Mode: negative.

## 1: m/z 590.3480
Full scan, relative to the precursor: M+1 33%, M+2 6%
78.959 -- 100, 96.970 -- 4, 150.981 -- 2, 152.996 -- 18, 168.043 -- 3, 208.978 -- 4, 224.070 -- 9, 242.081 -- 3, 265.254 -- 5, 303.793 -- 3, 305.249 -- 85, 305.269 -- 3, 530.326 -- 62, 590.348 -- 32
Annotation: Fragments are those of a lysophosphatidylcholine. Mass fits LPC 20:3, C28H52NO7P, as [M+HCOO]-. Double-bond position and branching are not determined. tR 599 s. Energy setting: 40.
Peak assignments: 78.959 O3P-; 152.996 C3H6O5P-; 224.070 C7H15NO5P-; 265.254 C18H33O-; 305.249 C20H33O2-; 530.326 C27H49NO7P- (C2H4O2 lost); 590.348 precursor

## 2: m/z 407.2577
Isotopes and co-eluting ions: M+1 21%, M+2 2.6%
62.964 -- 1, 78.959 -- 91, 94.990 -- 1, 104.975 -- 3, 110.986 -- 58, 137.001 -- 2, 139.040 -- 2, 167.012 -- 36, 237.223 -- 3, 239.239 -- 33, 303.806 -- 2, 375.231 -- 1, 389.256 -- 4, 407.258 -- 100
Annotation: The ion is C20H40O6P-. tR 604 s. Energy setting: 40.
Peak assignments: 78.959 O3P-; 110.986 CH4O4P-; 167.012 C4H8O5P-; 239.239 C16H31O-; 407.258 precursor

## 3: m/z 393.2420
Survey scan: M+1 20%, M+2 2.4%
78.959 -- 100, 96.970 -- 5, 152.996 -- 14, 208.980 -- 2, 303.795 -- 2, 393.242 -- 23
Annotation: Ion C19H38O6P-, likely [M-H]- of C19H39O6P; structure open. tR 599 s. Energy setting: 40.
Peak assignments: 78.959 O3P-; 96.970 H2O4P-; 152.996 C3H6O5P-; 393.242 precursor
Possible structures (probability): 1-hexadecylglycerone 3-phosphate, CCCCCCCCCCCCCCCCOCC(=O)COP(=O)(O)O as [M-H]-: 0.22; [(Z)-octadec-9-enyl] dihydrogen phosphate, CCCCCCCCC=CCCCCCCCCOP(=O)(O)O as [M+HCOO]-: 0.07; other: 0.71

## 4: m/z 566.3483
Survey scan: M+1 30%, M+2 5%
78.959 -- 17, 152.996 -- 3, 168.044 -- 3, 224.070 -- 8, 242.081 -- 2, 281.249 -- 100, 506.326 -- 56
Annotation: Lipid: LPC 18:1 (C26H52NO7P, [M+HCOO]-). tR 604 s. Energy setting: 40.
Peak assignments: 78.959 O3P-; 224.070 C7H15NO5P-; 281.249 C18H33O2-; 506.326 C25H49NO7P- (C2H4O2 lost)

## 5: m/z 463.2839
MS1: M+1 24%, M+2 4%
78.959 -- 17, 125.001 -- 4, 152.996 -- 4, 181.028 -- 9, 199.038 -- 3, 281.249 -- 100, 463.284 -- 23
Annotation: Ion C23H44O7P-, likely [M-H]- of C23H45O7P; structure open. Likely class: Glycerophospholipids. tR 602 s. Energy setting: 40.
Peak assignments: 78.959 O3P-; 125.001 C2H6O4P-; 181.028 C5H10O5P-; 281.249 C18H33O2-; 463.284 precursor
Possible structures for C23H45O7P [M-H]- (probability): CCCCCCCCC=CCCCCCCCC(=O)OCC(O)COP(=O)(O)OCC: 0.49; CCCCCCCCC=CCCCCCCCC(=O)OC(CO)COP(=O)(O)OCC (in silico): 0.05; other: 0.46

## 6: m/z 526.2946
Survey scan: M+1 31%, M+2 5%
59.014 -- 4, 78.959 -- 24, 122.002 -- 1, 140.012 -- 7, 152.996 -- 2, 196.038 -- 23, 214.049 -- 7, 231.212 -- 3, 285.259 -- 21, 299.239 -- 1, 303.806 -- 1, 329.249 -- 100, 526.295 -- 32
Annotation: Level 3: LPE 22:5 | C27H46NO7P | [M-H]-. tR 599 s. Energy setting: 40.
Peak assignments: 78.959 O3P-; 140.012 C2H7NO4P-; 196.038 C5H11NO5P-; 214.049 C5H13NO6P-; 285.259 C21H33-; 329.249 C22H33O2-; 526.295 precursor

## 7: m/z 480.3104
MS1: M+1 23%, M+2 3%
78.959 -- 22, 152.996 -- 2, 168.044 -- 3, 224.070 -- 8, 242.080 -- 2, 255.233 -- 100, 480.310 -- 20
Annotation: The ion is C23H47NO7P-. Likely class: Glycerophospholipids. tR 600 s. Energy setting: 40.
Peak assignments: 78.959 O3P-; 224.070 C7H15NO5P-; 255.233 C16H31O2-; 480.310 precursor

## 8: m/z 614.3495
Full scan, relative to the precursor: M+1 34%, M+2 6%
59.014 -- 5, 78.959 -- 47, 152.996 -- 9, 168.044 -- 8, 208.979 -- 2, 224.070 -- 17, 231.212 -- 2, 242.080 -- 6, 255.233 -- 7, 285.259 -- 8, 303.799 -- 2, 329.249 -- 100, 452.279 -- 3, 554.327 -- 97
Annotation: [M+HCOO]- of LPC 22:5, C30H52NO7P (rule-based lipid annotation). tR 593 s. Energy setting: 40.
Peak assignments: 59.014 C2H3O2-; 78.959 O3P-; 152.996 C3H6O5P-; 168.044 C4H11NO4P-; 224.070 C7H15NO5P-; 242.080 C7H17NO6P-; 255.233 C16H31O2-; 285.259 C21H33-; 329.249 C22H33O2-; 554.327 C29H49NO7P- (C2H4O2 lost)

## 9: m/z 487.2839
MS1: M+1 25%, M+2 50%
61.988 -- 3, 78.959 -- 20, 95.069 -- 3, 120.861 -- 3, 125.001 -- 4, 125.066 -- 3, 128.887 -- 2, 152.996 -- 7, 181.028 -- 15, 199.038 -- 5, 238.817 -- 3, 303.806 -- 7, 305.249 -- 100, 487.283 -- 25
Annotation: Ion C25H44O7P-, likely [M-H]- of C25H45O7P; structure open. Likely class: Glycerophospholipids. tR 596 s. Energy setting: 40.
Peak assignments: 78.959 O3P-; 125.001 C2H6O4P-; 152.996 C3H6O5P-; 181.028 C5H10O5P-; 199.038 C5H12O6P-; 305.249 C20H33O2-; 487.283 precursor
Possible structures for C25H45O7P [M-H]- (probability): CCCCCC=CCC=CCC=CCCCCCCC(=O)OCC(O)COP(=O)(O)OCC: 0.50; other: 0.50

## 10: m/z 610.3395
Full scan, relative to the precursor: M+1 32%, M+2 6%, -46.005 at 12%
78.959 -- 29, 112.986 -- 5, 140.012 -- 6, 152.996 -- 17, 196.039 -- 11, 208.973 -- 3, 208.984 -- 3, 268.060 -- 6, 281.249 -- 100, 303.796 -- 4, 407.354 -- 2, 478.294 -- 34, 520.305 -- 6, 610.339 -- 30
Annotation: The ion is C28H53NO11P-. Likely class: Glycerophospholipids. tR 600 s. Energy setting: 40.
Peak assignments: 78.959 O3P-; 140.012 C2H7NO4P-; 152.996 C3H6O5P-; 196.039 C5H11NO5P-; 268.060 C8H15NO7P-; 281.249 C18H33O2-; 478.294 C23H45NO7P-; 520.305 C25H47NO8P- (C3H6O3 lost); 610.339 precursor

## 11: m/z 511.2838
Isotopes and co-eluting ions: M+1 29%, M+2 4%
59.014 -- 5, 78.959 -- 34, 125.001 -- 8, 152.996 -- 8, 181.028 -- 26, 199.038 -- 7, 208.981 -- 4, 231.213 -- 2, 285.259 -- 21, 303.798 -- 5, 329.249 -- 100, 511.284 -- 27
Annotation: Best formula C27H45O7P as [M-H]-; not identified further. tR 597 s. Energy setting: 40.
Peak assignments: 59.014 C2H3O2-; 78.959 O3P-; 125.001 C2H6O4P-; 152.996 C3H6O5P-; 181.028 C5H10O5P-; 199.038 C5H12O6P-; 285.259 C21H33-; 329.249 C22H33O2-; 511.284 precursor

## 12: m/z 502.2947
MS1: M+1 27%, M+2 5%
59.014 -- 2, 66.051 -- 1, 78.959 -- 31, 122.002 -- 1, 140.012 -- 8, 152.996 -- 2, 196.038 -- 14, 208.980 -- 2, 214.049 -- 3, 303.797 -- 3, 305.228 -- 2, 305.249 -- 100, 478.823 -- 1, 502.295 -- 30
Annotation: Level 3: LPE 20:3 | C25H46NO7P | [M-H]-. tR 598 s. Energy setting: 40.
Peak assignments: 78.959 O3P-; 140.012 C2H7NO4P-; 196.038 C5H11NO5P-; 305.249 C20H33O2-; 502.295 precursor

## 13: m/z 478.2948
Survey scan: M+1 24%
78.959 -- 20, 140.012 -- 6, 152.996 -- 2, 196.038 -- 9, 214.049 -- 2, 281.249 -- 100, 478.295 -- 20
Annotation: Fragments are those of a lysophosphatidylethanolamine. Mass fits LPE 18:1, C23H46NO7P, as [M-H]-. May be an in-source fragment of scan 10. tR 602 s. Energy setting: 40.
Peak assignments: 78.959 O3P-; 140.012 C2H7NO4P-; 196.038 C5H11NO5P-; 281.249 C18H33O2-; 478.295 precursor

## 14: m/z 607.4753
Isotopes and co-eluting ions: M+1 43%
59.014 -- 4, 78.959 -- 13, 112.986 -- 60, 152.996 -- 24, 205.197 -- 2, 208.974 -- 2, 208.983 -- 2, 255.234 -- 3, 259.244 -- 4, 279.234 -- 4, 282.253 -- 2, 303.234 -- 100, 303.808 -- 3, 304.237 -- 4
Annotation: The ion is C40H63O4-. tR 602 s. Energy setting: 40.
Peak assignments: 59.014 C2H3O2-; 259.244 C19H31-; 303.234 C20H31O2-

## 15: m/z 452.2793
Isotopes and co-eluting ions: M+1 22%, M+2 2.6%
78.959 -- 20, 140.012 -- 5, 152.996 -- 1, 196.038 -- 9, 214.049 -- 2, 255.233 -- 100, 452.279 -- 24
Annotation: [M-H]- of LPE 16:0, C21H44NO7P (rule-based lipid annotation). tR 597 s. Energy setting: 40.
Peak assignments: 78.959 O3P-; 140.012 C2H7NO4P-; 196.038 C5H11NO5P-; 255.233 C16H31O2-; 452.279 precursor

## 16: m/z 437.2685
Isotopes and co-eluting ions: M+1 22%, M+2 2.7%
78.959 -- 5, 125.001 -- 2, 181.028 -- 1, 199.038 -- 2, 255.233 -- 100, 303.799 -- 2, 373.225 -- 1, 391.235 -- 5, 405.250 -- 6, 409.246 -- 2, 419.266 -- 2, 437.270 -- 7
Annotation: Ion C21H42O7P-, likely [M-H]- of C21H43O7P; structure open. tR 593 s. Energy setting: 40.
Peak assignments: 78.959 O3P-; 255.233 C16H31O2-; 437.270 precursor
Possible structures for C21H43O7P [M-H]- (probability): CCCCCCCCCCCCCCCC(=O)OCC(O)COP(=O)(O)OCC: 0.50; CCCCCCCCCCCCCCCC(=O)OCC(O)COP(=O)(OC)OC: 0.10; CCCCCCCCCCCCCCCC(=O)OC(CO)COP(=O)(O)OCC (in silico): 0.04; other: 0.36

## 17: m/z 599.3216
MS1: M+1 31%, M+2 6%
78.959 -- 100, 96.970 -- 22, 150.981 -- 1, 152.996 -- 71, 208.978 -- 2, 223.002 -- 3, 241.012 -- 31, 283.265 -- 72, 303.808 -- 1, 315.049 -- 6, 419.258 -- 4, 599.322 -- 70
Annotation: Level 3: LPI 18:0 | C27H53O12P | [M-H]-. tR 605 s. Energy setting: 40.
Peak assignments: 78.959 O3P-; 96.970 H2O4P-; 152.996 C3H6O5P-; 241.012 C6H10O8P-; 283.265 C18H35O2-; 315.049 C9H16O10P-; 419.258 C21H40O6P-; 599.322 precursor

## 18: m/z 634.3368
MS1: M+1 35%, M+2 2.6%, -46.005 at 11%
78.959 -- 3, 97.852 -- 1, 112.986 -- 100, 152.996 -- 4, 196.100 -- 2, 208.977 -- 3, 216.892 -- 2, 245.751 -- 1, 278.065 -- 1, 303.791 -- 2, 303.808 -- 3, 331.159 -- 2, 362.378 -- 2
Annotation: The ion is C28H54NNaO11P-. Another ion of the same compound would help confirm this. tR 606 s. Energy setting: 40.
Peak assignments: 112.986 C2H2NaO4-

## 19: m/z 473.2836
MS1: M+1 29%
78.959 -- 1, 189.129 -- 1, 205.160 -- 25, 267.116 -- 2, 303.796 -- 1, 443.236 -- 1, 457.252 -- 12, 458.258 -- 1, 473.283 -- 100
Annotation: Ion C28H42O4P-, likely [M-H]- of C28H43O4P; structure open. tR 595 s. Energy setting: 40.
Peak assignments: 78.959 O3P-; 205.160 C14H21O-; 267.116 C14H20O3P-; 457.252 C27H38O4P- (CH4 lost); 473.283 precursor
Possible structures for C28H43O4P [M-H]- (probability): bis(2,4-ditert-butylphenyl) hydrogen phosphate, CC(C)(C)c1ccc(OP(=O)(O)Oc2ccc(C(C)(C)C)cc2C(C)(C)C)c(C(C)(C)C)c1: 0.44; bis(3,5-ditert-butyl-4-hydroxyphenyl)phosphinic acid, CC(C)(C)c1cc(P(=O)(O)c2cc(C(C)(C)C)c(O)c(C(C)(C)C)c2)cc(C(C)(C)C)c1O: 0.11; bis(3,5-ditert-butylphenyl) hydrogen phosphate, CC(C)(C)c1cc(OP(=O)(O)Oc2cc(C(C)(C)C)cc(C(C)(C)C)c2)cc(C(C)(C)C)c1: 0.04; other: 0.41

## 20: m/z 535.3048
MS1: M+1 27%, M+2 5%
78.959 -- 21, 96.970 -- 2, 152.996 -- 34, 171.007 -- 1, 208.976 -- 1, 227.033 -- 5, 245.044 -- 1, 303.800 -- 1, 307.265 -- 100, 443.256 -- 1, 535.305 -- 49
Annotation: [M-H]- of LPG 20:2, C26H49O9P (rule-based lipid annotation). tR 598 s. Energy setting: 40.
Peak assignments: 78.959 O3P-; 152.996 C3H6O5P-; 227.033 C6H12O7P-; 307.265 C20H35O2-; 535.305 precursor

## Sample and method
Sample origin: Homo sapiens
Mass spectrometer: Thermo Q Exactive HF-X Orbitrap
Sample metadata: material: monocytes (cultured cells); method: reversed phase C18, negative mode; treatment: untreated control; sample source: Cultured cells; chromatography: Reversed phase; ACQUITY UPLC BEH C18 (100 x 2.1mm,1.7um)
Project: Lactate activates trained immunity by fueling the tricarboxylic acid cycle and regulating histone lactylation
